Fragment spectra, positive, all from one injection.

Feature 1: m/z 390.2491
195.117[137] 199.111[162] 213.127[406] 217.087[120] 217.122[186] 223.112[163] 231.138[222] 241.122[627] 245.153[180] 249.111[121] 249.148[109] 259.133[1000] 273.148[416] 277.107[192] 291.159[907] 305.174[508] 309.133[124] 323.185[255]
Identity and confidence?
Likely formula C19H32O7 ([M+NH4]+, ion C19H36NO7+). Eluted at 8.4 min.
Peak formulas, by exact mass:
m/z 195.117 C15H15+
m/z 199.111 C14H15O+
m/z 213.127 C15H17O+
m/z 245.153 C16H21O2+
m/z 259.133 C16H19O3+
m/z 273.148 C17H21O3+
m/z 291.159 C17H23O4+ loss of C2H13NO3
m/z 305.174 C18H25O4+ loss of CH11NO3
m/z 323.185 C18H27O5+ loss of CH9NO2

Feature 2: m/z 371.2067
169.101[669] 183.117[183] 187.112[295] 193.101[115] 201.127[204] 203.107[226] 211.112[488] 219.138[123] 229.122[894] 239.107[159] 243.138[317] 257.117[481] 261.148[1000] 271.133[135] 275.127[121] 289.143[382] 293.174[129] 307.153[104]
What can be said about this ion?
Likely formula C19H30O7 ([M+H]+, ion C19H31O7+). Eluted at 8.8 min.
Peak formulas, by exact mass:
m/z 169.101 C13H13+
m/z 183.117 C14H15+
m/z 187.112 C13H15O+
m/z 193.101 C15H13+
m/z 201.127 C14H17O+
m/z 203.107 C13H15O2+
m/z 219.138 C14H19O2+
m/z 239.107 C16H15O2+
m/z 243.138 C16H19O2+
m/z 257.117 C16H17O3+
m/z 261.148 C16H21O3+
m/z 271.133 C17H19O3+
m/z 275.127 C16H19O4+ loss of C3H12O3
m/z 289.143 C17H21O4+ loss of C2H10O3
m/z 293.174 C17H25O4+ loss of C2H6O3
m/z 307.153 C17H23O5+ loss of C2H8O2

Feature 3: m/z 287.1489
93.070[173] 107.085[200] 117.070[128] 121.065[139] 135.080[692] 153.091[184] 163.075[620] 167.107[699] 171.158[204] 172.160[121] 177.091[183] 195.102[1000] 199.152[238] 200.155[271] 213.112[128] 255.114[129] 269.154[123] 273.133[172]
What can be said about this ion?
The ion is C14H23O6+. Eluted at 8.1 min.
Peak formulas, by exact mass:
m/z 93.070 C7H9+
m/z 107.085 C8H11+
m/z 117.070 C9H9+
m/z 121.065 C8H9O+
m/z 135.080 C9H11O+
m/z 153.091 C9H13O2+
m/z 167.107 C10H15O2+
m/z 177.091 C11H13O2+
m/z 195.102 C11H15O3+ loss of C3H8O3
m/z 213.112 C11H17O4+ loss of C3H6O2
m/z 273.133 C13H21O6+ loss of CH2

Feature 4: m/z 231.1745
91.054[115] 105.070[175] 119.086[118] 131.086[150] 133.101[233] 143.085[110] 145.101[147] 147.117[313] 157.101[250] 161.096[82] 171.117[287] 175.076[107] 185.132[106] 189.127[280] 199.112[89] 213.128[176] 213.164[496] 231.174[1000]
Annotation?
The ion is C16H23O+. Eluted at 9.3 min.
Peak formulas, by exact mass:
m/z 91.054 C7H7+
m/z 105.070 C8H9+
m/z 119.086 C9H11+
m/z 131.086 C10H11+
m/z 133.101 C10H13+ loss of C6H10O
m/z 143.085 C11H11+ loss of C5H12O
m/z 145.101 C11H13+ loss of C5H10O
m/z 147.117 C11H15+ loss of C5H8O
m/z 157.101 C12H13+ loss of C4H10O
m/z 161.096 C11H13O+ loss of C5H10
m/z 171.117 C13H15+ loss of C3H8O
m/z 185.132 C14H17+ loss of C2H6O
m/z 189.127 C13H17O+ loss of C3H6
m/z 213.164 C16H21+ loss of H2O
m/z 231.174 precursor

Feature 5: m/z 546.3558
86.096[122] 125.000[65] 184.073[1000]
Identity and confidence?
The ion is C28H53NO7P+. Class: Glycerophospholipids. Eluted at 10.1 min.
Peak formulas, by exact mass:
m/z 86.096 C5H12N+
m/z 125.000 C2H6O4P+
m/z 184.073 C5H15NO4P+

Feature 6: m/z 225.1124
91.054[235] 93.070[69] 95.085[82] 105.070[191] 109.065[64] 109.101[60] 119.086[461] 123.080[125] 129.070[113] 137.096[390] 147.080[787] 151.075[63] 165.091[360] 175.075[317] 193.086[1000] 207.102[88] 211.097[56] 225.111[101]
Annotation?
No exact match. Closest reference: Genipin, COC(=O)C1=COC(O)C2C(CO)=CCC12 ([M+H-H2O]+ 209.0808), shifted by +16.0313 (+CH4). That gives C12H17O4+. The formula is firmer than the structure. Eluted at 8.5 min.
Peak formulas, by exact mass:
m/z 91.054 C7H7+
m/z 93.070 C7H9+
m/z 95.085 C7H11+
m/z 105.070 C8H9+
m/z 109.065 C7H9O+
m/z 109.101 C8H13+
m/z 119.086 C9H11+
m/z 123.080 C8H11O+
m/z 137.096 C9H13O+ loss of C3H4O3
m/z 147.080 C10H11O+ loss of C2H6O3
m/z 165.091 C10H13O2+ loss of C2H4O2
m/z 175.075 C11H11O2+ loss of CH6O2
m/z 193.086 C11H13O3+ loss of CH4O
m/z 207.102 C12H15O3+ loss of H2O
m/z 211.097 C11H15O4+ loss of CH2
m/z 225.111 precursor

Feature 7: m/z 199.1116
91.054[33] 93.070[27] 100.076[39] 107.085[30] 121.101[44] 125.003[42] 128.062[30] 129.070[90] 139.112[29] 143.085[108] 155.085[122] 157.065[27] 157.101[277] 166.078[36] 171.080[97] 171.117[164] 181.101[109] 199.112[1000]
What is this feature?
The ion is C14H15O+. Eluted at 8.0 min.
Peak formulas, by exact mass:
m/z 91.054 C7H7+
m/z 93.070 C7H9+
m/z 107.085 C8H11+ loss of C6H4O
m/z 128.062 C10H8+•
m/z 129.070 C10H9+ loss of C4H6O
m/z 143.085 C11H11+ loss of C3H4O
m/z 155.085 C12H11+ loss of C2H4O
m/z 157.065 C11H9O+ loss of C3H6
m/z 157.101 C12H13+ loss of C2H2O
m/z 166.078 C13H10+•
m/z 171.080 C12H11O+ loss of C2H4
m/z 171.117 C13H15+ loss of CO
m/z 181.101 C14H13+ loss of H2O
m/z 199.112 precursor

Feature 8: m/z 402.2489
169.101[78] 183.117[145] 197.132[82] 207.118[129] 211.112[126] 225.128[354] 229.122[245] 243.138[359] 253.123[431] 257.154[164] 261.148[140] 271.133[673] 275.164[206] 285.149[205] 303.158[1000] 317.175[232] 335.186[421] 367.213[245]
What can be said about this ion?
Likely formula C20H32O7 ([M+NH4]+, ion C20H36NO7+). Eluted at 8.7 min.
Peak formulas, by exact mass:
m/z 169.101 C13H13+
m/z 183.117 C14H15+
m/z 197.132 C15H17+
m/z 211.112 C15H15O+
m/z 257.154 C17H21O2+
m/z 271.133 C17H19O3+
m/z 275.164 C17H23O3+
m/z 285.149 C18H21O3+
m/z 303.158 C18H23O4+ loss of C2H13NO3
m/z 317.175 C19H25O4+ loss of CH11NO3
m/z 335.186 C19H27O5+ loss of CH9NO2

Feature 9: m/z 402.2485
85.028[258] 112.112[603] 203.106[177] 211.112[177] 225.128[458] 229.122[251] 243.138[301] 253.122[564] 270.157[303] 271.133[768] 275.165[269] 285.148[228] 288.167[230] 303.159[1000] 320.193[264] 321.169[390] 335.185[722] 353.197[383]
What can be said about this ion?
The ion is C20H36NO7+. Eluted at 9.6 min.
Peak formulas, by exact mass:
m/z 85.028 C4H5O2+
m/z 203.106 C13H15O2+
m/z 211.112 C15H15O+
m/z 271.133 C17H19O3+
m/z 275.165 C17H23O3+
m/z 285.148 C18H21O3+
m/z 303.159 C18H23O4+ loss of C2H13NO3
m/z 321.169 C18H25O5+ loss of C2H11NO2
m/z 335.185 C19H27O5+ loss of CH9NO2
m/z 353.197 C19H29O6+ loss of CH7NO

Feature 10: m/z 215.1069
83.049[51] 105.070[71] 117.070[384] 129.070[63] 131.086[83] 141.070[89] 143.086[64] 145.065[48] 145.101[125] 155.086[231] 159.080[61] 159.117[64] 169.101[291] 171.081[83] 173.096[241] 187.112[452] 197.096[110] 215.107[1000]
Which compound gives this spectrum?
The ion is C14H15O2+. Eluted at 8.2 min.
Peak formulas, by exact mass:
m/z 83.049 C5H7O+
m/z 105.070 C8H9+
m/z 117.070 C9H9+ loss of C5H6O2
m/z 129.070 C10H9+ loss of C4H6O2
m/z 131.086 C10H11+ loss of C4H4O2
m/z 141.070 C11H9+ loss of C3H6O2
m/z 143.086 C11H11+ loss of C3H4O2
m/z 145.065 C10H9O+ loss of C4H6O
m/z 145.101 C11H13+ loss of C3H2O2
m/z 155.086 C12H11+ loss of C2H4O2
m/z 159.080 C11H11O+ loss of C3H4O
m/z 159.117 C12H15+ loss of C2O2
m/z 169.101 C13H13+ loss of CH2O2
m/z 171.081 C12H11O+ loss of C2H4O
m/z 173.096 C12H13O+ loss of C2H2O
m/z 187.112 C13H15O+ loss of CO
m/z 197.096 C14H13O+ loss of H2O
m/z 215.107 precursor

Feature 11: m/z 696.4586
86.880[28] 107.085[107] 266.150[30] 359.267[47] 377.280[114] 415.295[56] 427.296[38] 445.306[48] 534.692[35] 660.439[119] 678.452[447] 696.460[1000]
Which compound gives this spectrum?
No annotation. Eluted at 8.0 min.

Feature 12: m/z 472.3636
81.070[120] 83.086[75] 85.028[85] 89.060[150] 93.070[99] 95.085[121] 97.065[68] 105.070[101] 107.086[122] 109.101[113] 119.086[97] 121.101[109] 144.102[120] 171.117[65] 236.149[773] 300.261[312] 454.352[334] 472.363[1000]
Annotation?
lyso-DGTS or lyso-DGTA betaine lipid; LDGTS 16:1; C26H49NO6; [M+H]+. The chain is known only by its carbons and double bonds. Eluted at 10.2 min.
Peak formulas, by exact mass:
m/z 81.070 C6H9+
m/z 83.086 C6H11+
m/z 85.028 C4H5O2+
m/z 93.070 C7H9+
m/z 95.085 C7H11+
m/z 97.065 C6H9O+
m/z 105.070 C8H9+
m/z 107.086 C8H11+
m/z 109.101 C8H13+
m/z 119.086 C9H11+
m/z 121.101 C9H13+
m/z 144.102 C7H14NO2+
m/z 171.117 C13H15+
m/z 236.149 C10H22NO5+
m/z 454.352 C26H48NO5+ loss of H2O
m/z 472.363 precursor

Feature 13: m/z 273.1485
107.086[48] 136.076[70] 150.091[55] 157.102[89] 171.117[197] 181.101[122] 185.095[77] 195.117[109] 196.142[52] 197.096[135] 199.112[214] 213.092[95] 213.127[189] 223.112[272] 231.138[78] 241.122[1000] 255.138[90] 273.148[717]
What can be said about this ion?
The ion is C17H21O3+. Eluted at 8.6 min.
Peak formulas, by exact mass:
m/z 107.086 C8H11+
m/z 157.102 C12H13+
m/z 171.117 C13H15+
m/z 181.101 C14H13+ loss of C3H8O3
m/z 185.095 C13H13O+ loss of C4H8O2
m/z 195.117 C15H15+ loss of C2H6O3
m/z 197.096 C14H13O+ loss of C3H8O2
m/z 199.112 C14H15O+ loss of C3H6O2
m/z 213.092 C14H13O2+ loss of C3H8O
m/z 213.127 C15H17O+ loss of C2H4O2
m/z 223.112 C16H15O+ loss of CH6O2
m/z 231.138 C15H19O2+ loss of C2H2O
m/z 241.122 C16H17O2+ loss of CH4O
m/z 255.138 C17H19O2+ loss of H2O
m/z 273.148 precursor

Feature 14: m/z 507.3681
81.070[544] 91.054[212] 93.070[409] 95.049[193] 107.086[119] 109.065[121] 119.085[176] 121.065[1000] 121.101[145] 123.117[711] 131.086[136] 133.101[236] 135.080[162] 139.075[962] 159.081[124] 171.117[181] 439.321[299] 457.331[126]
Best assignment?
The ion is C30H51O6+. Eluted at 9.3 min.
Peak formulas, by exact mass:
m/z 81.070 C6H9+
m/z 91.054 C7H7+
m/z 93.070 C7H9+
m/z 95.049 C6H7O+
m/z 107.086 C8H11+
m/z 109.065 C7H9O+
m/z 119.085 C9H11+
m/z 121.065 C8H9O+
m/z 121.101 C9H13+
m/z 123.117 C9H15+
m/z 131.086 C10H11+
m/z 133.101 C10H13+
m/z 135.080 C9H11O+
m/z 139.075 C8H11O2+
m/z 159.081 C11H11O+
m/z 171.117 C13H15+
m/z 439.321 C29H43O3+ loss of CH8O3
m/z 457.331 C29H45O4+ loss of CH6O2

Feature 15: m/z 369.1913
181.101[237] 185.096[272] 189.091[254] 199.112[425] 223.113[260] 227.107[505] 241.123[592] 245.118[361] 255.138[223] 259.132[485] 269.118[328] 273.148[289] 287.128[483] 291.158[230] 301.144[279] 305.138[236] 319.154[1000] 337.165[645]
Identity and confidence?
Likely formula C19H28O7 ([M+H]+, ion C19H29O7+). Eluted at 8.4 min.
Peak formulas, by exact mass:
m/z 181.101 C14H13+
m/z 185.096 C13H13O+
m/z 189.091 C12H13O2+
m/z 199.112 C14H15O+
m/z 241.123 C16H17O2+
m/z 255.138 C17H19O2+
m/z 259.132 C16H19O3+
m/z 269.118 C17H17O3+
m/z 273.148 C17H21O3+ loss of C2H8O4
m/z 287.128 C17H19O4+ loss of C2H10O3
m/z 291.158 C17H23O4+ loss of C2H6O3
m/z 301.144 C18H21O4+ loss of CH8O3
m/z 305.138 C17H21O5+ loss of C2H8O2
m/z 319.154 C18H23O5+ loss of CH6O2
m/z 337.165 C18H25O6+ loss of CH4O

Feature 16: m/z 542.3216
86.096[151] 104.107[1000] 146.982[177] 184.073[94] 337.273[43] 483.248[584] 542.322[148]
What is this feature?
Likely formula C26H50NO7P ([M+Na]+, ion C26H50NNaO7P+). Class: Glycerophospholipids. Eluted at 10.0 min.
Peak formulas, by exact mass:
m/z 86.096 C5H12N+
m/z 104.107 C5H14NO+
m/z 146.982 C2H5NaO4P+
m/z 337.273 C21H37O3+
m/z 483.248 C23H41NaO7P+ loss of C3H9N
m/z 542.322 precursor

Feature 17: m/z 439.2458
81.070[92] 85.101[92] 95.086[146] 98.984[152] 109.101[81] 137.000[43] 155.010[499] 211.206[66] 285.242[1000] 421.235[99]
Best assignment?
The ion is C20H40O8P+. Class: Glycerophospholipids. Eluted at 9.8 min.
Peak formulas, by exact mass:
m/z 81.070 C6H9+
m/z 85.101 C6H13+
m/z 95.086 C7H11+
m/z 98.984 H4O4P+
m/z 109.101 C8H13+
m/z 137.000 C3H6O4P+
m/z 155.010 C3H8O5P+
m/z 211.206 C14H27O+
m/z 285.242 C17H33O3+
m/z 421.235 C20H38O7P+ loss of H2O

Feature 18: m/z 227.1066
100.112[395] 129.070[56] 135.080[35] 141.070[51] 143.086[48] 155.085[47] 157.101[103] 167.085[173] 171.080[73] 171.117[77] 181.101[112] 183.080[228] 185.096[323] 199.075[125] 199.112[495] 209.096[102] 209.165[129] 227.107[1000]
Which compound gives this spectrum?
The ion is C15H15O2+. Eluted at 8.0 min.
Peak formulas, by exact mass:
m/z 129.070 C10H9+ loss of C5H6O2
m/z 135.080 C9H11O+ loss of C6H4O
m/z 141.070 C11H9+ loss of C4H6O2
m/z 143.086 C11H11+ loss of C4H4O2
m/z 155.085 C12H11+ loss of C3H4O2
m/z 157.101 C12H13+ loss of C3H2O2
m/z 167.085 C13H11+ loss of C2H4O2
m/z 171.080 C12H11O+ loss of C3H4O
m/z 171.117 C13H15+ loss of C2O2
m/z 181.101 C14H13+ loss of CH2O2
m/z 183.080 C13H11O+ loss of C2H4O
m/z 185.096 C13H13O+ loss of C2H2O
m/z 199.075 C13H11O2+ loss of C2H4
m/z 199.112 C14H15O+ loss of CO
m/z 209.096 C15H13O+ loss of H2O
m/z 227.107 precursor

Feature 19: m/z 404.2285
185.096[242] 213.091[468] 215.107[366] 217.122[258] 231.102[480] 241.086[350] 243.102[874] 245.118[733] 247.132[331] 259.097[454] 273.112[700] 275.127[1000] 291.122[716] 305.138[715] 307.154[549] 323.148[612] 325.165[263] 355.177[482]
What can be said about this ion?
Likely formula C19H30O8 ([M+NH4]+, ion C19H34NO8+). Eluted at 8.4 min.
Peak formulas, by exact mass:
m/z 185.096 C13H13O+
m/z 213.091 C14H13O2+
m/z 215.107 C14H15O2+
m/z 217.122 C14H17O2+
m/z 273.112 C16H17O4+
m/z 275.127 C16H19O4+
m/z 291.122 C16H19O5+
m/z 305.138 C17H21O5+ loss of C2H13NO3
m/z 307.154 C17H23O5+ loss of C2H11NO3
m/z 323.148 C17H23O6+ loss of C2H11NO2
m/z 325.165 C17H25O6+ loss of C2H9NO2

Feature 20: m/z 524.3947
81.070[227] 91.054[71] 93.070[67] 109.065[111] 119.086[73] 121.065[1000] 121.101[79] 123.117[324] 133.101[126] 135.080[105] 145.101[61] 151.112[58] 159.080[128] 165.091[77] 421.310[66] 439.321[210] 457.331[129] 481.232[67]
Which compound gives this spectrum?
Tentative composition C30H54NO6+. Eluted at 10.0 min.
Peak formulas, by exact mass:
m/z 81.070 C6H9+
m/z 91.054 C7H7+
m/z 93.070 C7H9+
m/z 109.065 C7H9O+
m/z 119.086 C9H11+
m/z 121.065 C8H9O+
m/z 121.101 C9H13+
m/z 123.117 C9H15+
m/z 133.101 C10H13+
m/z 135.080 C9H11O+
m/z 145.101 C11H13+
m/z 151.112 C10H15O+
m/z 159.080 C11H11O+
m/z 165.091 C10H13O2+
m/z 421.310 C29H41O2+
m/z 439.321 C29H43O3+ loss of CH11NO3
m/z 457.331 C29H45O4+ loss of CH9NO2

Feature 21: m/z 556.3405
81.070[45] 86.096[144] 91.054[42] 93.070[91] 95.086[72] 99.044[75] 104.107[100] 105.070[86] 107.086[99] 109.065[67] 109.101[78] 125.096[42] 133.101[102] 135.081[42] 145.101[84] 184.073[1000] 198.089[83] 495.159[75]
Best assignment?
[M+H]+ of LPC 21:5, C29H50NO7P (rule-based lipid annotation). Eluted at 9.9 min.
Peak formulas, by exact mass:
m/z 81.070 C6H9+
m/z 86.096 C5H12N+
m/z 91.054 C7H7+
m/z 93.070 C7H9+
m/z 95.086 C7H11+
m/z 99.044 C5H7O2+
m/z 104.107 C5H14NO+
m/z 105.070 C8H9+
m/z 107.086 C8H11+
m/z 109.065 C7H9O+
m/z 109.101 C8H13+
m/z 125.096 C8H13O+
m/z 133.101 C10H13+
m/z 135.081 C9H11O+
m/z 145.101 C11H13+
m/z 184.073 C5H15NO4P+
m/z 198.089 C6H17NO4P+

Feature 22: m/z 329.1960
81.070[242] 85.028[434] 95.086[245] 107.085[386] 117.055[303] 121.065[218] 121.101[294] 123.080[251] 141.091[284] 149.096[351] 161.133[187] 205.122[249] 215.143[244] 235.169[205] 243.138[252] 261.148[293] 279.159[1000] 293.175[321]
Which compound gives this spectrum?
The ion is C17H29O6+. Eluted at 9.5 min.
Peak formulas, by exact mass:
m/z 81.070 C6H9+
m/z 85.028 C4H5O2+
m/z 95.086 C7H11+
m/z 107.085 C8H11+
m/z 117.055 C5H9O3+
m/z 121.065 C8H9O+
m/z 121.101 C9H13+
m/z 123.080 C8H11O+
m/z 141.091 C8H13O2+
m/z 149.096 C10H13O+
m/z 161.133 C12H17+
m/z 215.143 C15H19O+
m/z 235.169 C15H23O2+ loss of C2H6O4
m/z 243.138 C16H19O2+ loss of CH10O4
m/z 261.148 C16H21O3+ loss of CH8O3
m/z 279.159 C16H23O4+ loss of CH6O2
m/z 293.175 C17H25O4+ loss of 2 H2O

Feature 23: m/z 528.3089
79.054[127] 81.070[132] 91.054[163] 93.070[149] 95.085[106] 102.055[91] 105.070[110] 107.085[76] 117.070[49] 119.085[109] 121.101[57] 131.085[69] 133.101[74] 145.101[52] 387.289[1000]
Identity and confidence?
Level 3: LPE 22:5 | C27H46NO7P | [M+H]+. The chain is known only by its carbons and double bonds. Eluted at 10.2 min.
Peak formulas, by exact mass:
m/z 79.054 C6H7+
m/z 81.070 C6H9+
m/z 91.054 C7H7+
m/z 93.070 C7H9+
m/z 95.085 C7H11+
m/z 102.055 C4H8NO2+
m/z 105.070 C8H9+
m/z 107.085 C8H11+
m/z 117.070 C9H9+
m/z 119.085 C9H11+
m/z 121.101 C9H13+
m/z 131.085 C10H11+
m/z 133.101 C10H13+
m/z 145.101 C11H13+
m/z 387.289 C25H39O3+

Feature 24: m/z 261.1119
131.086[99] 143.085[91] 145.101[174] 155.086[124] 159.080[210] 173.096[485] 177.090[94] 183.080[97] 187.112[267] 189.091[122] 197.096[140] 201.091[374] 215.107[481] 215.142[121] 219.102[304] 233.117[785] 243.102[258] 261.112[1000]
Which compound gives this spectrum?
The ion is C15H17O4+. Eluted at 8.3 min.
Peak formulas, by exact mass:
m/z 131.086 C10H11+
m/z 143.085 C11H11+
m/z 145.101 C11H13+
m/z 155.086 C12H11+
m/z 159.080 C11H11O+
m/z 173.096 C12H13O+ loss of C3H4O3
m/z 177.090 C11H13O2+ loss of C4H4O2
m/z 183.080 C13H11O+ loss of C2H6O3
m/z 187.112 C13H15O+ loss of C2H2O3
m/z 189.091 C12H13O2+ loss of C3H4O2
m/z 197.096 C14H13O+ loss of CH2O2 + H2O
m/z 201.091 C13H13O2+ loss of C2H4O2
m/z 215.107 C14H15O2+ loss of CH2O2
m/z 219.102 C13H15O3+ loss of C2H2O
m/z 233.117 C14H17O3+ loss of CO
m/z 243.102 C15H15O3+ loss of H2O
m/z 261.112 precursor

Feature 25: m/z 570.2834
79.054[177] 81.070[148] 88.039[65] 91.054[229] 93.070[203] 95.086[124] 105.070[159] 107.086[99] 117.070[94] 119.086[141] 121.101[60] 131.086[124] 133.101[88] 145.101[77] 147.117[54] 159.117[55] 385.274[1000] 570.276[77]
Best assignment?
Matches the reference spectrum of LPS 22:6: C28H44NO9P, ion [M+H]+. The chain is known only by its carbons and double bonds. Belongs to lysophosphatidylserine. Eluted at 9.9 min.
Peak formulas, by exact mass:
m/z 91.054 C7H7+
m/z 93.070 C7H9+
m/z 95.086 C7H11+
m/z 105.070 C8H9+
m/z 107.086 C8H11+
m/z 117.070 C9H9+
m/z 119.086 C9H11+
m/z 121.101 C9H13+
m/z 131.086 C10H11+
m/z 133.101 C10H13+
m/z 145.101 C11H13+
m/z 147.117 C11H15+
m/z 159.117 C12H15+
m/z 385.274 C25H37O3+
m/z 570.276 precursor

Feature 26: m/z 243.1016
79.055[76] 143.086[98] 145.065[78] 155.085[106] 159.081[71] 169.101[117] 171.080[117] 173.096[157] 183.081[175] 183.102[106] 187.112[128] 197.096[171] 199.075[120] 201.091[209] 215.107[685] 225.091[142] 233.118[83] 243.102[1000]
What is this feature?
The ion is C15H15O3+. Eluted at 8.3 min.
Peak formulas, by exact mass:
m/z 79.055 C6H7+
m/z 143.086 C11H11+
m/z 145.065 C10H9O+ loss of C5H6O2
m/z 155.085 C12H11+ loss of C3H4O3
m/z 159.081 C11H11O+ loss of C4H4O2
m/z 169.101 C13H13+ loss of C2H2O3
m/z 171.080 C12H11O+ loss of C3H4O2
m/z 173.096 C12H13O+ loss of C3H2O2
m/z 183.081 C13H11O+ loss of C2H4O2
m/z 187.112 C13H15O+ loss of C2O2
m/z 197.096 C14H13O+ loss of CH2O2
m/z 199.075 C13H11O2+ loss of C2H4O
m/z 201.091 C13H13O2+ loss of C2H2O
m/z 215.107 C14H15O2+ loss of CO
m/z 225.091 C15H13O2+ loss of H2O
m/z 243.102 precursor

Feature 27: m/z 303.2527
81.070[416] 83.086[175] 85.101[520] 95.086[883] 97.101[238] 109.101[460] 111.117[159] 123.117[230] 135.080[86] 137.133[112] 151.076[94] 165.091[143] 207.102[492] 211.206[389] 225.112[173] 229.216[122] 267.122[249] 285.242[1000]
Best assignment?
The ion is C17H35O4+. Eluted at 9.6 min.
Peak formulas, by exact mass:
m/z 81.070 C6H9+
m/z 83.086 C6H11+
m/z 85.101 C6H13+
m/z 95.086 C7H11+
m/z 97.101 C7H13+
m/z 109.101 C8H13+
m/z 111.117 C8H15+
m/z 123.117 C9H15+
m/z 135.080 C9H11O+
m/z 137.133 C10H17+
m/z 211.206 C14H27O+ loss of C3H8O3
m/z 229.216 C14H29O2+ loss of C3H6O2
m/z 285.242 C17H33O3+ loss of H2O

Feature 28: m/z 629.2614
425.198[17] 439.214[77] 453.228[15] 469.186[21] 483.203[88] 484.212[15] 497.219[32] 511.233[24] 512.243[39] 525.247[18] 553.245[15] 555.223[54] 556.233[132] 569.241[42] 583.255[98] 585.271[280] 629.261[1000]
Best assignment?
Likely formula C34H36N4O8 ([M+H]+, ion C34H37N4O8+). Class: Tetrapyrroles and derivatives. Eluted at 9.5 min.
Peak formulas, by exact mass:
m/z 425.198 C26H25N4O2+
m/z 439.214 C27H27N4O2+
m/z 453.228 C28H29N4O2+
m/z 483.203 C28H27N4O4+
m/z 484.212 C30H30NO5+
m/z 497.219 C29H29N4O4+
m/z 512.243 C32H34NO5+
m/z 553.245 C32H33N4O5+ loss of C2H4O3
m/z 555.223 C31H31N4O6+ loss of C3H6O2
m/z 556.233 C33H34NO7+ loss of CH3N3O
m/z 583.255 C33H35N4O6+ loss of CH2O2
m/z 585.271 C33H37N4O6+ loss of CO2
m/z 629.261 precursor

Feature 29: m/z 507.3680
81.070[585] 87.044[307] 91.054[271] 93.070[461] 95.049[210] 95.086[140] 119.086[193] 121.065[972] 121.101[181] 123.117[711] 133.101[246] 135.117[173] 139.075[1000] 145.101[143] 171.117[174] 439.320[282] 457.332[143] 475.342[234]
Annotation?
The ion is C30H51O6+. Eluted at 9.7 min.
Peak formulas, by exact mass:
m/z 81.070 C6H9+
m/z 87.044 C4H7O2+
m/z 91.054 C7H7+
m/z 93.070 C7H9+
m/z 95.049 C6H7O+
m/z 95.086 C7H11+
m/z 119.086 C9H11+
m/z 121.065 C8H9O+
m/z 121.101 C9H13+
m/z 123.117 C9H15+
m/z 133.101 C10H13+
m/z 135.117 C10H15+
m/z 139.075 C8H11O2+
m/z 145.101 C11H13+
m/z 171.117 C13H15+
m/z 439.320 C29H43O3+ loss of CH8O3
m/z 457.332 C29H45O4+ loss of CH6O2
m/z 475.342 C29H47O5+ loss of CH4O

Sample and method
Source given for the study: environmental samples
Mass spectrometer: Q Exactive
Study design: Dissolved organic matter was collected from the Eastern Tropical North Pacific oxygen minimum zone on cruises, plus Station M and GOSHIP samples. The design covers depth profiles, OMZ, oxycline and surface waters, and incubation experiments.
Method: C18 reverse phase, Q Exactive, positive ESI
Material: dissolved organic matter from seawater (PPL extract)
Extract: solid phase extraction (PPL), methanol
Project: Lab ETNP 2017 and 2018
MassIVE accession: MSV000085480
